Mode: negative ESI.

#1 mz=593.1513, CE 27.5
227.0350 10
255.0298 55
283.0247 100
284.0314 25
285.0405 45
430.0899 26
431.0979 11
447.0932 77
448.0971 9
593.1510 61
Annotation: Putatively Kaempferol-3-O-glucoside-7-O-rhamnoside (C27H30O15, [M-H]-): CC1OC(Oc2cc(O)c3c(=O)c(OC4OC(CO)C(O)C(O)C4O)c(-c4ccc(O)cc4)oc3c2)C(O)C(O)C1O Stereochemistry is not determined. Class: Phenylpropanoids and polyketides > Flavonoids. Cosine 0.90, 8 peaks.

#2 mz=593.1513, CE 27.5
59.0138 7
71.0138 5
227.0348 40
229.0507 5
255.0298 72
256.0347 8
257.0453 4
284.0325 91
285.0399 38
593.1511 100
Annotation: Fragment formulas: 257.0453 C14H9O5-, 229.0507 C13H9O4-, 227.0348 C13H7O4-. Putatively kaempferol-3-O-rutinoside (C27H30O15, [M-H]-): CC1OC(OCC2OC(Oc3c(-c4ccc(O)cc4)oc4cc(O)cc(O)c4c3=O)C(O)C(O)C2O)C(O)C(O)C1O The spectrum does not separate it from Kaempferol-3-O-glucosyl(1-2)rhamnoside (CC1OC(Oc2c(-c3ccc(O)cc3)oc3cc(O)cc(O)c3c2=O)C(OC2OC(CO)C(O)C(O)C2O)C(O)C1O). (Phenylpropanoids and polyketides / Flavonoids).

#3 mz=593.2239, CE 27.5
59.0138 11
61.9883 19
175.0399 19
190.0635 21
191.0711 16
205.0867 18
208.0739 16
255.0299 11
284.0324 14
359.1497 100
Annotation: Composition C29H37O13-; not identified further.

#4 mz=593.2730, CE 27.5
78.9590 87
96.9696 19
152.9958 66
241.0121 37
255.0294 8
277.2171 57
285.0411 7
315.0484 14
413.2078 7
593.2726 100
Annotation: Assigned ions: 152.9958 C3H6O5P-, 78.9590 O3P-. Fragments are those of a lysophosphatidylinositol. Mass fits LPI 18:3, C27H47O12P, as [M-H]-.

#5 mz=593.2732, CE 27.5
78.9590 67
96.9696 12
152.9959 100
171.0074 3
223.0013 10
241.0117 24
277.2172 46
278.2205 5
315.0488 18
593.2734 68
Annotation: Lipid: LPI 18:3 (C27H47O12P, [M-H]-).

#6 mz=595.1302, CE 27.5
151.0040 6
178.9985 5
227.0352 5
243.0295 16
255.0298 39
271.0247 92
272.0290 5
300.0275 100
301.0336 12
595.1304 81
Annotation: Likely formula C26H28O16 ([M-H]-, ion C26H27O16-). Class: Flavonoids.
Chance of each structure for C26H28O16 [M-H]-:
Quercetin 3-sambubioside, O=c1c(OC2OC(CO)C(O)C(O)C2OC2OCC(O)C(O)C2O)c(-c2ccc(O)c(O)c2)oc2cc(O)cc(O)c12 20%
O=c1c(OC2OC(CO)C(O)C(O)C2OC2OC(CO)C(O)C2O)c(-c2ccc(O)c(O)c2)oc2cc(O)cc(O)c12 10%
O=c1c(OC2OC(CO)C(O)C2OC2OC(CO)C(O)C(O)C2O)c(-c2ccc(O)c(O)c2)oc2cc(O)cc(O)c12 4%
other 66%

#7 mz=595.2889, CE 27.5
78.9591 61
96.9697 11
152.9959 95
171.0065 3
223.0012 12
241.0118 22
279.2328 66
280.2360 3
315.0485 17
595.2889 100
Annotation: Peaks explained: 279.2328 C18H31O2-, 152.9959 C3H6O5P-, 78.9591 O3P-. Level 3: LPI 18:2 | C27H49O12P | [M-H]-.

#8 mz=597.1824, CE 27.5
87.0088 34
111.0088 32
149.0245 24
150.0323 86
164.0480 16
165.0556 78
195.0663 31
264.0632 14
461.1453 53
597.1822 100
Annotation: Fragment formulas: 461.1453 C23H25O10-, 195.0663 C10H11O4-, 165.0556 C9H9O3-, 149.0245 C8H5O3-, 111.0088 C5H3O3-, 87.0088 C3H3O3-. Composition C27H33O15-; not identified further.

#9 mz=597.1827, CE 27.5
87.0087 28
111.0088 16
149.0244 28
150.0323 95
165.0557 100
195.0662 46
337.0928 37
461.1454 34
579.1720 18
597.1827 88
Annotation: Assigned ions: 195.0662 C10H11O4-, 165.0557 C9H9O3-. Composition C27H33O15-; not identified further.

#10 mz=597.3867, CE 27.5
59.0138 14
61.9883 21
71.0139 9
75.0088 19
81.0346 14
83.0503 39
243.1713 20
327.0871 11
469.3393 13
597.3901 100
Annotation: Composition C30H53N4O8-; not identified further. Class: Fatty Acyls.

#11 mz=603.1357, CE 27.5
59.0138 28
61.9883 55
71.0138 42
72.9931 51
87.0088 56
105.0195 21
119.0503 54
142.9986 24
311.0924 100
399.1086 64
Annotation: Tentative composition C28H27O15-.

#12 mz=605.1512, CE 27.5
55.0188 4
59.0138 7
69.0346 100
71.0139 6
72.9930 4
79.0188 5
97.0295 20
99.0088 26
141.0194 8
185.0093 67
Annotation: Formula C28H30O15 ([M-H]-), rings plus double bonds: 14. No structure assigned.

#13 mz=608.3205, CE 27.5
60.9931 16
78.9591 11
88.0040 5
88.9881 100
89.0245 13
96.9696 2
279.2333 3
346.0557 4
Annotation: Fragments: 89.0245 C3H5O3-, 88.9881 C2HO4-, 78.9591 O3P-, 60.9931 CHO3-. Best formula C28H52NO11P as [M-H]-; not identified further.

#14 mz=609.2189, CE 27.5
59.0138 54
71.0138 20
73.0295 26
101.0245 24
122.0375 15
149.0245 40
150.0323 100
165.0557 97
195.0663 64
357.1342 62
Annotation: Likely formula C29H38O14 ([M-H]-, ion C29H37O14-).

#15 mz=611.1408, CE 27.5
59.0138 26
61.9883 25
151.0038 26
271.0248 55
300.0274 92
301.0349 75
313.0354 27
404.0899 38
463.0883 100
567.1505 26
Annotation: Composition C30H27O14-; not identified further. Class: Flavonoids.

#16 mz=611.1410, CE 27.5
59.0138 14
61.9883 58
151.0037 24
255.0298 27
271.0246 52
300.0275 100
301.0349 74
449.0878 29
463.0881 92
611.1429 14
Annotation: Assigned ions: 463.0881 C21H19O12-, 449.0878 C24H17O9-, 59.0138 C2H3O2-. Composition C30H27O14-; not identified further. Class: Flavonoids.

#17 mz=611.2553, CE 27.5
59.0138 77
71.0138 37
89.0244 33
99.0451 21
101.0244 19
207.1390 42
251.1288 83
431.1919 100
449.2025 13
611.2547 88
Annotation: Likely formula C26H44O16 ([M-H]-, ion C26H43O16-).

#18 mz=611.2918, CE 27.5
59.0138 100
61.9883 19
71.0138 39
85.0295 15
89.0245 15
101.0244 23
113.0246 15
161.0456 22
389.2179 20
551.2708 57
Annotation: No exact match. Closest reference: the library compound, CC(O)C=CC1C(C)C(OC2OC(CO)C(O)C(O)C2O)C(O)CC1(C)C ([M+CH3COO]- 449.2392), shifted by +162.0528 (+C6H10O5). So [M+CH3COO]- of C25H44O13. Reads as a hexose added (glycoside). Treat the relationship as a lead only.

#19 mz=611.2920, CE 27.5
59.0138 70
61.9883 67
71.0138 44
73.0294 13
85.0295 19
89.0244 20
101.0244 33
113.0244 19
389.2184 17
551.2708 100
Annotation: Peaks explained: 551.2708 C25H43O13-, 59.0138 C2H3O2-. Composition C27H47O15-; not identified further.

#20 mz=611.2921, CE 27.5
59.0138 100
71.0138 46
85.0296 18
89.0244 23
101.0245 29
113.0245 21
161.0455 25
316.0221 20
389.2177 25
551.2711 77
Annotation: Peaks explained: 551.2711 C25H43O13-, 101.0245 C4H5O3-, 71.0138 C3H3O2-, 59.0138 C2H3O2-. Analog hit: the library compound | CC(O)C=CC1C(C)C(OC2OC(CO)C(O)C(O)C2O)C(O)CC1(C)C | [M+CH3COO]- | delta +162.0528 | +C6H10O5. Formula C25H44O13, [M+CH3COO]-. The formula is firmer than the structure.

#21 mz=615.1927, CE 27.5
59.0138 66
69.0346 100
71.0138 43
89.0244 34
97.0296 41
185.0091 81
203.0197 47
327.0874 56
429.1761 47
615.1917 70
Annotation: Composition C27H35O16-; not identified further.

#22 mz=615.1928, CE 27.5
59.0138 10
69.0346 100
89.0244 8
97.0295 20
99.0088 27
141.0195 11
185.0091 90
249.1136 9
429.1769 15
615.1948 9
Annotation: Likely formula C27H36O16 ([M-H]-, ion C27H35O16-).

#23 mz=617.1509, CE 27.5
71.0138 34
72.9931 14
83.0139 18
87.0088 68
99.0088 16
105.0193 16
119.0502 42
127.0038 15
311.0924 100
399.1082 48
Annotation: Likely formula C29H30O15 ([M-H]-, ion C29H29O15-).

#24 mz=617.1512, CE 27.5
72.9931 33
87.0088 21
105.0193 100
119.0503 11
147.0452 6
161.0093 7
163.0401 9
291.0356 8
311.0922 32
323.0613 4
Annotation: Likely formula C29H30O15 ([M-H]-, ion C29H29O15-).

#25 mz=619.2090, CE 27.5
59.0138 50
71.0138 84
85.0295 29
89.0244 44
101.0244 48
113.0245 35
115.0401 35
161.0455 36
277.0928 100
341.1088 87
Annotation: Composition C23H39O19-; not identified further.

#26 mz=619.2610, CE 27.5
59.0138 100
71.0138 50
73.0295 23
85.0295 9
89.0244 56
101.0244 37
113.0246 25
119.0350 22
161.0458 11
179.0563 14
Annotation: Fragment formulas: 101.0244 C4H5O3-, 89.0244 C3H5O3-, 71.0138 C3H3O2-, 59.0138 C2H3O2-. Composition C28H43O15-; not identified further.

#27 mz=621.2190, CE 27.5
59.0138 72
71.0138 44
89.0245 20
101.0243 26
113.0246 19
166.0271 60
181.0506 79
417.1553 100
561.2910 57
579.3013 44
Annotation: Likely formula C30H38O14 ([M-H]-, ion C30H37O14-). Class: Lignan glycosides.
Chance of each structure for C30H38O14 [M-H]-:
COc1cc(C2OCC3C(c4cc(OC)c(OC5OC(COC(C)=O)C(O)C(O)C5O)c(OC)c4)OCC23)cc(OC)c1O 26%
other 74%

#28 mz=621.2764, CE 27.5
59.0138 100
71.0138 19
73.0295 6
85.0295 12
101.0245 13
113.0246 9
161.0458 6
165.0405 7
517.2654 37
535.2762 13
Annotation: Composition C28H45O15-; not identified further.

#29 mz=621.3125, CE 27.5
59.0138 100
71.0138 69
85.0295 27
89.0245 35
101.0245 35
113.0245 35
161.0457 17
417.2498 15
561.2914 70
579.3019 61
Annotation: Composition C29H49O14-; not identified further.

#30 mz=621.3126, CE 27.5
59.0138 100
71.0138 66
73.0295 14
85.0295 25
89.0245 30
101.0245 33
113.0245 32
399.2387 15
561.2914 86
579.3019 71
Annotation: Fragment formulas: 579.3019 C27H47O13-, 561.2914 C27H45O12-, 59.0138 C2H3O2-. Composition C29H49O14-; not identified further.

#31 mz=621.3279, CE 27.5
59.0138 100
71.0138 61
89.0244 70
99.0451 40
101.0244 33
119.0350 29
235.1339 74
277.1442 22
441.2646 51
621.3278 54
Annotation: Fragments: 235.1339 C14H19O3-, 89.0244 C3H5O3-, 71.0138 C3H3O2-, 59.0138 C2H3O2-. Composition C33H49O11-; not identified further.

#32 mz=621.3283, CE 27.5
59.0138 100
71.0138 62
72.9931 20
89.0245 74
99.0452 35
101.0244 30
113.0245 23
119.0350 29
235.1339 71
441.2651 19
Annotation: Composition C33H49O11-; not identified further.

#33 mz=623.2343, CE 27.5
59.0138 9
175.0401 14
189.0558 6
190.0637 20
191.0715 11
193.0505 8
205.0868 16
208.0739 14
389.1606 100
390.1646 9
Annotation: Likely formula C30H40O14 ([M-H]-, ion C30H39O14-). Class: Lignan glycosides.

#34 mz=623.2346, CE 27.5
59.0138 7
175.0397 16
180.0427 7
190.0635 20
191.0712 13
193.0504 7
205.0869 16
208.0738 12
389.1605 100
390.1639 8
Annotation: Fragments: 389.1605 C21H25O7-, 205.0869 C12H13O3-. Likely formula C30H40O14 ([M-H]-, ion C30H39O14-). Class: Lignan glycosides.

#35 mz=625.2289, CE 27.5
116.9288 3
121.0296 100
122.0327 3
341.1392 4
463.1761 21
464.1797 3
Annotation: Likely formula C33H38O12 ([M-H]-, ion C33H37O12-).

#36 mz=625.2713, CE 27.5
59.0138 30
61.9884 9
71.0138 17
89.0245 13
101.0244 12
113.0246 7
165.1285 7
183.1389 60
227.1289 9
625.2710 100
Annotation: Composition C27H45O16-; not identified further.

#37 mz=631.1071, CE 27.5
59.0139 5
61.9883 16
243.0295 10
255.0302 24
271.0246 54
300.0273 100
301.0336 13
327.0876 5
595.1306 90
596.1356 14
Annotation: Assigned ions: 595.1306 C26H27O16-, 327.0876 C18H15O6-, 59.0139 C2H3O2-. Composition C26H28ClO16-; not identified further. Class: Flavonoids.

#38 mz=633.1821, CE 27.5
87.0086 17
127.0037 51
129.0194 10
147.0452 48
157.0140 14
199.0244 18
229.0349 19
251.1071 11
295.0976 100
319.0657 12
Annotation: Assigned ions: 295.0976 C18H15O4-, 147.0452 C9H7O2-, 127.0037 C5H3O4-, 87.0086 C3H3O3-. Composition C30H33O15-; not identified further.

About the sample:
Study organism: Euonymus alatus
Acquired on: Q Exactive
Data set: Reference metabolome of Euonymus alatus, several tissues, redundant spectra removed
